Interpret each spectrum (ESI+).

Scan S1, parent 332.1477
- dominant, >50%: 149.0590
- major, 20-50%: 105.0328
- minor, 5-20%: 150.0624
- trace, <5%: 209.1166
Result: [M+NH4]+ of C18H18O5: Diethylene glycol dibenzoate, O=C(OCCOCCOC(=O)c1ccccc1)c1ccccc1. Likely class: Benzene and substituted derivatives. (p = 0.97). Retention time: 4.3 min.
Candidates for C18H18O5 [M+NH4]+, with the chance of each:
- Diethylene glycol dibenzoate, O=C(OCCOCCOC(=O)c1ccccc1)c1ccccc1: 97%
- something else: 3%
Fragment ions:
- 149.0590 C9H9O2+
- 105.0328 C7H5O+ benzoyl

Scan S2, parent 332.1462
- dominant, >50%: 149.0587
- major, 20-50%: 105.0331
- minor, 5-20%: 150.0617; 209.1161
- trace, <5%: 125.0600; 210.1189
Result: [M+NH4]+ of C18H18O5: Diethylene glycol dibenzoate, O=C(OCCOCCOC(=O)c1ccccc1)c1ccccc1. Likely class: Benzene and substituted derivatives. (p = 0.97). Retention time: 4.3 min.
Candidates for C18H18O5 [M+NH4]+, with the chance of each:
- Diethylene glycol dibenzoate, O=C(OCCOCCOC(=O)c1ccccc1)c1ccccc1: 97%
- something else: 3%
Fragment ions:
- 209.1161 C12H17O3+
- 149.0587 C9H9O2+
- 105.0331 C7H5O+ benzoyl

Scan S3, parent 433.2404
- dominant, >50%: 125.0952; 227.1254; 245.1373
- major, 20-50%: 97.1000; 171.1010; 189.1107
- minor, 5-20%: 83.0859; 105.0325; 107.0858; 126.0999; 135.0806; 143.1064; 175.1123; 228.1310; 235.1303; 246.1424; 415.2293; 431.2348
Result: Best ion formula, uncertain: C21H37O9+. Retention time: 4.9 min.
Fragment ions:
- 415.2293 C21H35O8+ (H2O lost)
- 245.1373 C12H21O5+
- 235.1303 C14H19O3+
- 227.1254 C12H19O4+
- 189.1107 C9H17O4+
- 175.1123 C12H15O+
- 171.1010 C9H15O3+
- 143.1064 C8H15O2+
- 135.0806 C9H11O+
- 125.0952 C8H13O+
- 107.0858 C8H11+
- 105.0325 C7H5O+
- 97.1000 C7H13+
- 83.0859 C6H11+

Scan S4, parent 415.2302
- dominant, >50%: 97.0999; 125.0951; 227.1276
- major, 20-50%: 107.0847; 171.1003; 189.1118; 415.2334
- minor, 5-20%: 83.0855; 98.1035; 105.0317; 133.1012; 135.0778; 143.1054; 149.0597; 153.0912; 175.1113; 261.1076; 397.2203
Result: The ion is C21H35O8+. (p = 0.96). Retention time: 4.9 min.
Fragment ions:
- 415.2334 C21H35O8+ precursor
- 397.2203 C21H33O7+ (H2O lost)
- 227.1276 C12H19O4+
- 189.1118 C9H17O4+
- 175.1113 C12H15O+
- 171.1003 C9H15O3+
- 153.0912 C9H13O2+
- 149.0597 C9H9O2+
- 143.1054 C8H15O2+
- 133.1012 C10H13+
- 125.0951 C8H13O+
- 107.0847 C8H11+
- 105.0317 C7H5O+
- 97.0999 C7H13+
- 83.0855 C6H11+

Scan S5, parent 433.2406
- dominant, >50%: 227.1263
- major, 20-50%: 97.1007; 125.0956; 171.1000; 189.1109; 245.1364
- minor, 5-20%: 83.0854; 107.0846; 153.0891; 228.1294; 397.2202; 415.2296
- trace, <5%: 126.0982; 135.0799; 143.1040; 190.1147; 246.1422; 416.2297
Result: Best ion formula, uncertain: C21H37O9+. Retention time: 4.9 min.
Fragment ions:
- 415.2296 C21H35O8+ (H2O lost)
- 397.2202 C21H33O7+ (2 H2O lost)
- 245.1364 C12H21O5+
- 227.1263 C12H19O4+
- 189.1109 C9H17O4+
- 171.1000 C9H15O3+
- 153.0891 C9H13O2+
- 135.0799 C9H11O+
- 125.0956 C8H13O+
- 107.0846 C8H11+
- 97.1007 C7H13+
- 83.0854 C6H11+

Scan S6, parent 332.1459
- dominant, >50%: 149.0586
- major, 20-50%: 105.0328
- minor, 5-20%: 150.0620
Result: [M+NH4]+ of C18H18O5: Diethylene glycol dibenzoate, O=C(OCCOCCOC(=O)c1ccccc1)c1ccccc1. Likely class: Benzene and substituted derivatives. (p = 0.97). Retention time: 5.0 min.
Candidates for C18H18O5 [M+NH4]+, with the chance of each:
- Diethylene glycol dibenzoate, O=C(OCCOCCOC(=O)c1ccccc1)c1ccccc1: 97%
- something else: 3%
Fragment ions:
- 149.0586 C9H9O2+
- 105.0328 C7H5O+ benzoyl

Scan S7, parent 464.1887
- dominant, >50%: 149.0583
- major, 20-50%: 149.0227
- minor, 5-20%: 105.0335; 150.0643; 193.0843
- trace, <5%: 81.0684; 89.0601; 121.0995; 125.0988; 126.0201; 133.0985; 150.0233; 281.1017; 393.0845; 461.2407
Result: C23H30NO9+; most likely C23H26O9 as [M+NH4]+. No structure assigned. Likely class: Benzene and substituted derivatives. (p = 0.98). Retention time: 5.2 min.
Candidates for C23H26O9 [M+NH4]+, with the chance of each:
- O=C(OCCOCCOC(=O)c1ccccc1C(=O)OCCOCCO)c1ccccc1 (in silico): 23%
- something else: 77%
Fragment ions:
- 193.0843 C11H13O3+
- 149.0583 C9H9O2+
- 149.0227 C8H5O3+
- 105.0335 C7H5O+

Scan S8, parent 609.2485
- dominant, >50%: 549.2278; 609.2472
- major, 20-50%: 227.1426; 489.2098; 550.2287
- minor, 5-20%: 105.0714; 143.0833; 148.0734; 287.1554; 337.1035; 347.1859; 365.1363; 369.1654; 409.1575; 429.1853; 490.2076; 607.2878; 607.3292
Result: C28H42NaO13+; most likely C28H42O13 as [M+Na]+. No structure assigned. (p = 0.92). Retention time: 5.3 min.
Fragment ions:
- 609.2472 C28H42NaO13+ precursor
- 549.2278 C26H38NaO11+ (C2H4O2 lost)
- 429.1853 C22H30NaO7+
- 369.1654 C20H26NaO5+
- 365.1363 C13H26NaO10+
- 347.1859 C20H27O5+
- 227.1426 C16H19O+

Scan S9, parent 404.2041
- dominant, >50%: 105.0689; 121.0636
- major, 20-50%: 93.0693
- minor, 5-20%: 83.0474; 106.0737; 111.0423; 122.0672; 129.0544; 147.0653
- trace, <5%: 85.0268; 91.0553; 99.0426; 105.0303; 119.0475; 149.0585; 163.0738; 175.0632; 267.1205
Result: The ion is C22H30NO6+. (p = 1.00). Retention time: 5.4 min.
Fragment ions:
- 163.0738 C10H11O2+
- 147.0653 C6H11O4+
- 129.0544 C6H9O3+
- 121.0636 C8H9O+
- 119.0475 C8H7O+
- 111.0423 C6H7O2+
- 105.0689 C8H9+
- 93.0693 C7H9+
- 85.0268 C4H5O2+
- 83.0474 C5H7O+

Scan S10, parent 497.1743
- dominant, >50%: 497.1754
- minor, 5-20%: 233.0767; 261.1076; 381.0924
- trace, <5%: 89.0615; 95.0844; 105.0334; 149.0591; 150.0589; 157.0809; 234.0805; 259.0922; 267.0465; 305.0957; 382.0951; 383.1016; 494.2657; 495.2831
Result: C25H30NaO9+; most likely C25H30O9 as [M+Na]+. No structure assigned. Likely class: Benzene and substituted derivatives. (p = 0.90). Retention time: 5.7 min.
Fragment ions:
- 497.1754 C25H30NaO9+ precursor
- 381.0924 C19H18NaO7+
- 305.0957 C14H18NaO6+
- 261.1076 C13H18NaO4+
- 259.0922 C13H16NaO4+
- 233.0767 C11H14NaO4+
- 149.0591 C9H9O2+
- 105.0334 C7H5O+

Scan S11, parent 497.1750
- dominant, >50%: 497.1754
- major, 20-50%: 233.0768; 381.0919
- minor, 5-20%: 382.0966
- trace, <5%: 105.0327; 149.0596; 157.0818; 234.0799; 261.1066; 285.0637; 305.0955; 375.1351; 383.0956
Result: C25H30NaO9+; most likely C25H30O9 as [M+Na]+. No structure assigned. Likely class: Benzene and substituted derivatives. (p = 0.92). Retention time: 5.7 min.
Fragment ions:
- 497.1754 C25H30NaO9+ precursor
- 381.0919 C19H18NaO7+
- 305.0955 C14H18NaO6+
- 261.1066 C13H18NaO4+
- 233.0768 C11H14NaO4+
- 157.0818 C6H14NaO3+

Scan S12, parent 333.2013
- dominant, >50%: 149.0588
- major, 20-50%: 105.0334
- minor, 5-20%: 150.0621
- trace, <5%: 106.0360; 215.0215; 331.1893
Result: The ion is C18H30NaO4+. Another ion of the same compound would help confirm this. (p = 0.95). Retention time: 6.0 min.
Fragment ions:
- 149.0588 C9H9O2+
- 105.0334 C7H5O+

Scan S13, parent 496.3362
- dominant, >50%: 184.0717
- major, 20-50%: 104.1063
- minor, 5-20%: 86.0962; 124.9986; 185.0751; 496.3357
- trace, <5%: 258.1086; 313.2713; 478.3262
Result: Level 3: LPC 16:0 | C24H50NO7P | [M+H]+. Retention time: 6.5 min.
Fragment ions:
- 496.3357 C24H51NO7P+ precursor
- 313.2713 C19H37O3+
- 184.0717 C5H15NO4P+
- 124.9986 C2H6O4P+
- 104.1063 C5H14NO+
- 86.0962 C5H12N+

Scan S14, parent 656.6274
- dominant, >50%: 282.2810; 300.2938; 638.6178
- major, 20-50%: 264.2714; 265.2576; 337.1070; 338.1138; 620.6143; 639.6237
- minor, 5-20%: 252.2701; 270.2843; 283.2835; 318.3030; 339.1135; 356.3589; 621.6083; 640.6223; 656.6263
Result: Fragments are those of a ceramide. Mass fits Cer 18:1;O2/26:2, C44H83NO3, as [M+H-H2O]+. Retention time: 9.3 min.
Fragment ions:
- 656.6263 C44H82NO2+ precursor
- 638.6178 C44H80NO+ (H2O lost)
- 620.6143 C44H78N+ (2 H2O lost)
- 282.2810 C18H36NO+
- 252.2701 C17H34N+

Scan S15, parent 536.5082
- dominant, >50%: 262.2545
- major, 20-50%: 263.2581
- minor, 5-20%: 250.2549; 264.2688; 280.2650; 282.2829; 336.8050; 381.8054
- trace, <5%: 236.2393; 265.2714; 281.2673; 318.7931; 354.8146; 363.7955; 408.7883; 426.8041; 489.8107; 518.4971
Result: C34H66NO3+; most likely C34H65NO3 as [M+H]+. No structure assigned. (p = 0.96). Retention time: 10.4 min.
Fragment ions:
- 518.4971 C34H64NO2+ (H2O lost)
- 280.2650 C18H34NO+
- 264.2688 C18H34N+
- 262.2545 C18H32N+

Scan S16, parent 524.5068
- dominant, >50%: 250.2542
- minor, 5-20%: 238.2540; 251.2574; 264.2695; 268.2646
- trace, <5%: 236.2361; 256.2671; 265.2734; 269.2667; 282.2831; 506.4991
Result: C33H66NO3+; most likely C33H65NO3 as [M+H]+. No structure assigned. Likely class: Sphingolipids. (p = 1.00). Retention time: 10.5 min.
Fragment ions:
- 268.2646 C17H34NO+
- 264.2695 C18H34N+
- 250.2542 C17H32N+
- 238.2540 C16H32N+

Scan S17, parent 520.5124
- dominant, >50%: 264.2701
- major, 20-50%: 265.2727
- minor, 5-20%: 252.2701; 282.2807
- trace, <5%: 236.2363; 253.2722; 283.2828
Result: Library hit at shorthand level: Cer 18:1;O2/16:0 | C34H67NO3 | [M+H-H2O]+. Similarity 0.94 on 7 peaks. Retention time: 10.9 min.
Fragment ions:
- 282.2807 C18H36NO+
- 264.2701 C18H34N+
- 252.2701 C17H34N+

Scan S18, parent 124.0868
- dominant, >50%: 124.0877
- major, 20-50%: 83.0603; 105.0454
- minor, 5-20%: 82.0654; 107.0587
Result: The ion is C6H10N3+. (p = 1.00). Retention time: 12.1 min.
Fragment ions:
- 124.0877 C6H10N3+ precursor
- 107.0587 C6H7N2+ (NH3 lost)
- 83.0603 C4H7N2+ (C2H3N lost)
- 82.0654 C5H8N+ (CH2N2 lost)

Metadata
Organism or sample type: Homo sapiens
MS platform: maXis
Preparation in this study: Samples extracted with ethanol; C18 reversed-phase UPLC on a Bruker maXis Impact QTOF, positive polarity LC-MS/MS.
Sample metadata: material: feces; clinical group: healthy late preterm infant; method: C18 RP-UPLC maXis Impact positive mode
